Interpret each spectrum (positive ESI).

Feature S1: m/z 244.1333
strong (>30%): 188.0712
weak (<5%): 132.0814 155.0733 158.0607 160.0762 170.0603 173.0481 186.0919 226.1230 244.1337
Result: Ion C15H18NO2+, likely [M+H]+ of C15H17NO2; structure open. Likely class: Quinolines and derivatives. Confidence 0.82.
Peak formulas, by exact mass: 188.0712 C11H10NO2+ (loss of C4H8) | 244.1337 C15H18NO2+ precursor
Ranked candidates for C15H17NO2 [M+H]+: Atanine, COc1c(CC=C(C)C)c(=O)[nH]c2ccccc12: 0.46 | 2-methoxy-3-(3-methylbut-2-enyl)-1H-quinolin-4-one, COc1[nH]c2ccccc2c(=O)c1CC=C(C)C: 0.04 | none of these: 0.50

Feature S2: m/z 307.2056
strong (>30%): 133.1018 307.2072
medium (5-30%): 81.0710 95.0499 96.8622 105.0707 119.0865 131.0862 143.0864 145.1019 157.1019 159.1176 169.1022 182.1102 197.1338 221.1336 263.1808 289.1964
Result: Ion formula probably C22H27O+. Confidence 0.81.
Peak formulas, by exact mass: 81.0710 C6H9+ | 95.0499 C6H7O+ | 105.0707 C8H9+ | 119.0865 C9H11+ | 131.0862 C10H11+ | 133.1018 C10H13+ | 143.0864 C11H11+ | 145.1019 C11H13+ | 157.1019 C12H13+ | 159.1176 C12H15+ | 169.1022 C13H13+ | 182.1102 C14H14+• | 197.1338 C15H17+ | 221.1336 C17H17+ (loss of C5H10O) | 263.1808 C20H23+ (loss of C2H4O) | 289.1964 C22H25+ (loss of H2O) | 307.2072 C22H27O+ precursor

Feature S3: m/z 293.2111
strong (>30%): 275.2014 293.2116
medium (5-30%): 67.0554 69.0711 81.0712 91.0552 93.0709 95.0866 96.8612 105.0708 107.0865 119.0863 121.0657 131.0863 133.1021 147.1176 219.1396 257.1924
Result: Composition C18H29O3+; not identified further. Likely class: Fatty Acyls. Confidence 1.00.
Peak formulas, by exact mass: 67.0554 C5H7+ | 69.0711 C5H9+ | 81.0712 C6H9+ | 91.0552 C7H7+ | 93.0709 C7H9+ | 95.0866 C7H11+ | 105.0708 C8H9+ | 107.0865 C8H11+ | 119.0863 C9H11+ | 121.0657 C8H9O+ | 131.0863 C10H11+ | 133.1021 C10H13+ | 147.1176 C11H15+ | 219.1396 C14H19O2+ (loss of C4H10O) | 257.1924 C18H25O+ (loss of 2 H2O) | 275.2014 C18H27O2+ (loss of H2O) | 293.2116 C18H29O3+ precursor

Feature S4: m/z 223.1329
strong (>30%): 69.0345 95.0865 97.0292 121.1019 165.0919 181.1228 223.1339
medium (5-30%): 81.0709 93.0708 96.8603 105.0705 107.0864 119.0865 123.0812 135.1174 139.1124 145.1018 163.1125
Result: Composition C13H19O3+; not identified further. Confidence 0.99.
Peak formulas, by exact mass: 69.0345 C4H5O+ | 81.0709 C6H9+ | 93.0708 C7H9+ | 95.0865 C7H11+ | 97.0292 C5H5O2+ | 105.0705 C8H9+ | 107.0864 C8H11+ | 119.0865 C9H11+ | 121.1019 C9H13+ | 123.0812 C8H11O+ | 135.1174 C10H15+ (loss of C3H4O3) | 139.1124 C9H15O+ (loss of C4H4O2) | 145.1018 C11H13+ (loss of C2H6O3) | 163.1125 C11H15O+ (loss of C2H4O2) | 165.0919 C10H13O2+ (loss of C3H6O) | 181.1228 C11H17O2+ (loss of C2H2O) | 223.1339 C13H19O3+ precursor

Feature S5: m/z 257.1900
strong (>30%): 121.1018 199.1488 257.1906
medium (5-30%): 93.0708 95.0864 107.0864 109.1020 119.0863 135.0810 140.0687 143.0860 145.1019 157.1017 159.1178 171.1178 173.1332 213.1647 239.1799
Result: Composition C18H25O+; not identified further. Confidence 1.00.
Peak formulas, by exact mass: 93.0708 C7H9+ | 95.0864 C7H11+ | 107.0864 C8H11+ | 109.1020 C8H13+ | 119.0863 C9H11+ | 121.1018 C9H13+ | 135.0810 C9H11O+ | 143.0860 C11H11+ | 145.1019 C11H13+ | 157.1017 C12H13+ | 159.1178 C12H15+ (loss of C6H10O) | 171.1178 C13H15+ (loss of C5H10O) | 173.1332 C13H17+ (loss of C5H8O) | 199.1488 C15H19+ (loss of C3H6O) | 213.1647 C16H21+ (loss of C2H4O) | 239.1799 C18H23+ (loss of H2O) | 257.1906 C18H25O+ precursor

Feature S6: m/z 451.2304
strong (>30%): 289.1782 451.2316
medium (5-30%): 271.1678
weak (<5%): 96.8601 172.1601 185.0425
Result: Ion C22H36NaO8+, likely [M+Na]+ of C22H36O8; structure open. Confidence 0.99.
Peak formulas, by exact mass: 185.0425 C6H10NaO5+ | 271.1678 C16H24NaO2+ | 289.1782 C16H26NaO3+ | 451.2316 C22H36NaO8+ precursor

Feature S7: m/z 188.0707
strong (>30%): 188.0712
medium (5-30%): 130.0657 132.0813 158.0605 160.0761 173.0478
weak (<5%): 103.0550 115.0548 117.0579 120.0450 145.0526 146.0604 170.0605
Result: Composition C11H10NO2+; not identified further. Confidence 0.97.
Peak formulas, by exact mass: 103.0550 C8H7+ (loss of C3H3NO2) | 115.0548 C9H7+ (loss of C2H3NO2) | 117.0579 C8H7N+• | 120.0450 C7H6NO+ (loss of C4H4O) | 130.0657 C9H8N+ (loss of C2H2O2) | 132.0813 C9H10N+ (loss of C2O2) | 145.0526 C9H7NO+• | 146.0604 C9H8NO+ (loss of C2H2O) | 158.0605 C10H8NO+ (loss of CH2O) | 160.0761 C10H10NO+ (loss of CO) | 170.0605 C11H8NO+ (loss of H2O) | 173.0478 C10H7NO2+• | 188.0712 C11H10NO2+ precursor

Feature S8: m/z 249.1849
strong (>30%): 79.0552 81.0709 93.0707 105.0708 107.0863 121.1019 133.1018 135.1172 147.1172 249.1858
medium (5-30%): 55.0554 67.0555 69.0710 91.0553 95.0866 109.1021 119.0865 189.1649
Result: Composition C16H25O2+; not identified further. Confidence 1.00.
Peak formulas, by exact mass: 55.0554 C4H7+ | 67.0555 C5H7+ | 69.0710 C5H9+ | 79.0552 C6H7+ | 81.0709 C6H9+ | 91.0553 C7H7+ | 93.0707 C7H9+ | 95.0866 C7H11+ | 105.0708 C8H9+ | 107.0863 C8H11+ | 109.1021 C8H13+ | 119.0865 C9H11+ | 121.1019 C9H13+ | 133.1018 C10H13+ | 135.1172 C10H15+ | 147.1172 C11H15+ | 189.1649 C14H21+ (loss of C2H4O2) | 249.1858 C16H25O2+ precursor

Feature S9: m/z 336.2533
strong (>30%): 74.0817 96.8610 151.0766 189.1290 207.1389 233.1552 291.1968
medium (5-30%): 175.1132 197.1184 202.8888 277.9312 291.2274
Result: Composition C20H34NO3+; not identified further. Confidence 0.96.
Peak formulas, by exact mass: 151.0766 C9H11O2+ | 175.1132 C12H15O+ | 189.1290 C13H17O+ | 197.1184 C11H17O3+ | 207.1389 C13H19O2+ | 233.1552 C15H21O2+ | 291.1968 C18H27O3+ (loss of C2H7N)

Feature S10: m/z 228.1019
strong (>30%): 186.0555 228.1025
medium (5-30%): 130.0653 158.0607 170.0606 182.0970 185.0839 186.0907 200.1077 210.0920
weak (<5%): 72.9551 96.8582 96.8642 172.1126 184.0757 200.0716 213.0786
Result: Composition C14H14NO2+; not identified further. Confidence 1.00.
Peak formulas, by exact mass: 130.0653 C9H8N+ (loss of C5H6O2) | 158.0607 C10H8NO+ (loss of C4H6O) | 170.0606 C11H8NO+ (loss of C3H6O) | 172.1126 C12H14N+ (loss of C2O2) | 182.0970 C13H12N+ (loss of CH2O2) | 186.0555 C11H8NO2+ (loss of C3H6) | 200.1077 C13H14NO+ (loss of CO) | 210.0920 C14H12NO+ (loss of H2O) | 228.1025 C14H14NO2+ precursor

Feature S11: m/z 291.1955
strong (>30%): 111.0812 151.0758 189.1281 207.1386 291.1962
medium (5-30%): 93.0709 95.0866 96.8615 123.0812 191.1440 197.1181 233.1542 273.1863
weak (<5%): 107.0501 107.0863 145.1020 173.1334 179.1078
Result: Composition C18H27O3+; not identified further. Confidence 0.99.
Peak formulas, by exact mass: 93.0709 C7H9+ | 95.0866 C7H11+ | 111.0812 C7H11O+ | 123.0812 C8H11O+ | 151.0758 C9H11O2+ | 189.1281 C13H17O+ | 191.1440 C13H19O+ | 197.1181 C11H17O3+ (loss of C7H10) | 207.1386 C13H19O2+ (loss of C5H8O) | 233.1542 C15H21O2+ (loss of C3H6O) | 273.1863 C18H25O2+ (loss of H2O) | 291.1962 C18H27O3+ precursor

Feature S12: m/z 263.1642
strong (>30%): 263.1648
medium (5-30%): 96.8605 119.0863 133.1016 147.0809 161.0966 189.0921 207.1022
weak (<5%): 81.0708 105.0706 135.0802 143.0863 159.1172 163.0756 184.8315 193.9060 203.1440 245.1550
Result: Composition C16H23O3+; not identified further. Confidence 1.00.
Peak formulas, by exact mass: 81.0708 C6H9+ | 105.0706 C8H9+ | 119.0863 C9H11+ | 133.1016 C10H13+ | 135.0802 C9H11O+ | 143.0863 C11H11+ | 147.0809 C10H11O+ | 159.1172 C12H15+ | 161.0966 C11H13O+ | 163.0756 C10H11O2+ | 189.0921 C12H13O2+ (loss of C4H10O) | 203.1440 C14H19O+ (loss of C2H4O2) | 207.1022 C12H15O3+ (loss of C4H8) | 245.1550 C16H21O2+ (loss of H2O) | 263.1648 C16H23O3+ precursor
